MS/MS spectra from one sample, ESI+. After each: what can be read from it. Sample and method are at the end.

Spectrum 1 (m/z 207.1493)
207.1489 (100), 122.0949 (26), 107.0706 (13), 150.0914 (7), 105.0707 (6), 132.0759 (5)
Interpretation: Likely formula C12H18N2O ([M+H]+, ion C12H19N2O+). Eluted at 2.7 min.
Structure candidates for C12H18N2O [M+H]+, most likely first: 21% Norlidocaine, CCNCC(=O)Nc1c(C)cccc1C; 5% 2-amino-2',6'-butyroxylidide, CCC(N)C(=O)Nc1c(C)cccc1C; 74% other
Peak assignments: 207.1489: C12H19N2O+ precursor; 150.0914: C9H12NO+ (C3H7N lost); 122.0949: C8H12N+ (C4H7NO lost); 105.0707: C8H9+

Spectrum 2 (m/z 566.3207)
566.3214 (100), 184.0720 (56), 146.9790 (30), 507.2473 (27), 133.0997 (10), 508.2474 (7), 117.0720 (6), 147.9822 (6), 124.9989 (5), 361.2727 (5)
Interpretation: Composition C28H50NNaO7P+; not identified further. Eluted at 7.3 min.
Peak assignments: 566.3214: C28H50NNaO7P+ precursor; 508.2474: C24H40NNaO7P+ (C4H10 lost); 507.2473: C25H41NaO7P+ (C3H9N lost)

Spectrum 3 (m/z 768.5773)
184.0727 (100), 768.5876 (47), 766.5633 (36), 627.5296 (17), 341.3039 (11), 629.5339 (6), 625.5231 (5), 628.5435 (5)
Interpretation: No annotation. Eluted at 9.5 min.

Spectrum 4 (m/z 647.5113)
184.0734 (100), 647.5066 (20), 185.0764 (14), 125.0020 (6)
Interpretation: Likely formula C35H71N2O6P ([M+H]+, ion C35H72N2O6P+). Eluted at 10.1 min.

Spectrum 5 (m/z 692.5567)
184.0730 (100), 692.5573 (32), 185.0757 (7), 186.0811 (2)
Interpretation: Likely formula C38H78NO7P ([M+H]+, ion C38H79NO7P+). Eluted at 10.5 min.

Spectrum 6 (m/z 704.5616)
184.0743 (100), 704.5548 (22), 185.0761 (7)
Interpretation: Likely formula C39H78NO7P ([M+H]+, ion C39H79NO7P+). Eluted at 11.0 min.

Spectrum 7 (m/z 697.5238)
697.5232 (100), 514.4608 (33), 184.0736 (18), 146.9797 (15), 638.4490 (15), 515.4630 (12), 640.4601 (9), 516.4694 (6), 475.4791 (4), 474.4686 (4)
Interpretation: Likely formula C37H75N2O6P ([M+Na]+, ion C37H75N2NaO6P+). Eluted at 11.1 min.
Peak assignments: 697.5232: C37H75N2NaO6P+ precursor; 638.4490: C34H66NNaO6P+ (C3H9N lost)

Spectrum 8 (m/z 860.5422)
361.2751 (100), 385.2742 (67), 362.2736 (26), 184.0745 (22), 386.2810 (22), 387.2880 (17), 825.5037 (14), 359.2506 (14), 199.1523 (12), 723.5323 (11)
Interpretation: Composition C48H79NO10P+; not identified further. Eluted at 11.4 min.
Peak assignments: 825.5037: C48H74O9P+ (H2O + NH3 lost); 723.5323: C42H76O7P+; 387.2880: C25H39O3+; 361.2751: C23H37O3+

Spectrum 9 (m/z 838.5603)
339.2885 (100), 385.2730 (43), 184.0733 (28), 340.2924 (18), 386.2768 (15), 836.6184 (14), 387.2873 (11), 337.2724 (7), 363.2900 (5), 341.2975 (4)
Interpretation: Composition C46H81NO10P+; not identified further. Likely class: Glycerophospholipids. Eluted at 11.7 min.
Peak assignments: 387.2873: C25H39O3+; 363.2900: C23H39O3+; 339.2885: C21H39O3+; 337.2724: C21H37O3+

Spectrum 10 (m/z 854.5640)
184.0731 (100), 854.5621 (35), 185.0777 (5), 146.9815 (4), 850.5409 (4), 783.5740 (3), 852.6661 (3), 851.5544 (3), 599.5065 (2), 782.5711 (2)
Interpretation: Composition C48H82NNaO8P+; not identified further. Another ion of the same compound would help confirm this. Eluted at 11.9 min.

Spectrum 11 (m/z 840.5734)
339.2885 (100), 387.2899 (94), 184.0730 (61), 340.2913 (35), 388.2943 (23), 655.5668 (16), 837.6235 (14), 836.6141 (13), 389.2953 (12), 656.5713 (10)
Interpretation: Composition C46H83NO10P+; not identified further. Likely class: Glycerophospholipids. Eluted at 12.1 min.
Peak assignments: 656.5713: C39H79NO4P+; 655.5668: C43H75O4+; 387.2899: C25H39O3+; 339.2885: C21H39O3+

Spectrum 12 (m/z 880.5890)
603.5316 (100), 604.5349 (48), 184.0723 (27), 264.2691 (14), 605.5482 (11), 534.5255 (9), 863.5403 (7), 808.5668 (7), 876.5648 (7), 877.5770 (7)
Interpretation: Composition C45H87NO13P+; not identified further. Eluted at 12.4 min.
Peak assignments: 808.5668: C42H83NO11P+ (C3H4O2 lost); 534.5255: C35H68NO2+; 264.2691: C18H34N+

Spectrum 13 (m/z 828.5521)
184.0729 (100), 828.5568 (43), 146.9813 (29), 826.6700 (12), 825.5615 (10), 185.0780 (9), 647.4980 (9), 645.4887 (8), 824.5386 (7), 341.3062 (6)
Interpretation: Composition C46H80NNaO8P+; not identified further. Another ion of the same compound would help confirm this. Eluted at 12.6 min.
Peak assignments: 828.5568: C46H80NNaO8P+ precursor; 341.3062: C21H41O3+

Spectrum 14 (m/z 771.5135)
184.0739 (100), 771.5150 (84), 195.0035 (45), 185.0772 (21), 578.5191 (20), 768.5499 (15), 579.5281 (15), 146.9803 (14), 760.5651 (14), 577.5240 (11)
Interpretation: Unassigned. Eluted at 13.2 min.

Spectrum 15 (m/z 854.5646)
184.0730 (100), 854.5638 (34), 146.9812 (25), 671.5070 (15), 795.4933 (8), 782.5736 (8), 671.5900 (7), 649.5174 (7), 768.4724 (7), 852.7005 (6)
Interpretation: Composition C48H82NNaO8P+; not identified further. Likely class: Glycerophospholipids. Eluted at 14.0 min.
Peak assignments: 854.5638: C48H82NNaO8P+ precursor; 795.4933: C45H73NaO8P+ (C3H9N lost)

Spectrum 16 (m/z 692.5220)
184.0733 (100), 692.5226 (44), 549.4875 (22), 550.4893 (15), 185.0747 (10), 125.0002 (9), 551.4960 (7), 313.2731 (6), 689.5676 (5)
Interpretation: Composition C37H75NO8P+; not identified further. Eluted at 14.0 min.
Peak assignments: 692.5226: C37H75NO8P+ precursor; 549.4875: C35H65O4+; 313.2731: C19H37O3+

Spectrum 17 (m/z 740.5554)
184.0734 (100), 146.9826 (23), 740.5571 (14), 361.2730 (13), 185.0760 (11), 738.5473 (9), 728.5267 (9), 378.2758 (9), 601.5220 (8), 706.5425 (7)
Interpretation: Composition C40H80NNaO7P+; not identified further. Another ion of the same compound would help confirm this. Eluted at 16.4 min.

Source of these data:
Sample origin: Homo sapiens
MS platform: maXis
Sample metadata: material: lung tissue; extract: ethyl acetate:methanol:water 2:2:1; clinical group: cystic fibrosis
Study: Cystic Fibrosis Human lung tissue
Accession: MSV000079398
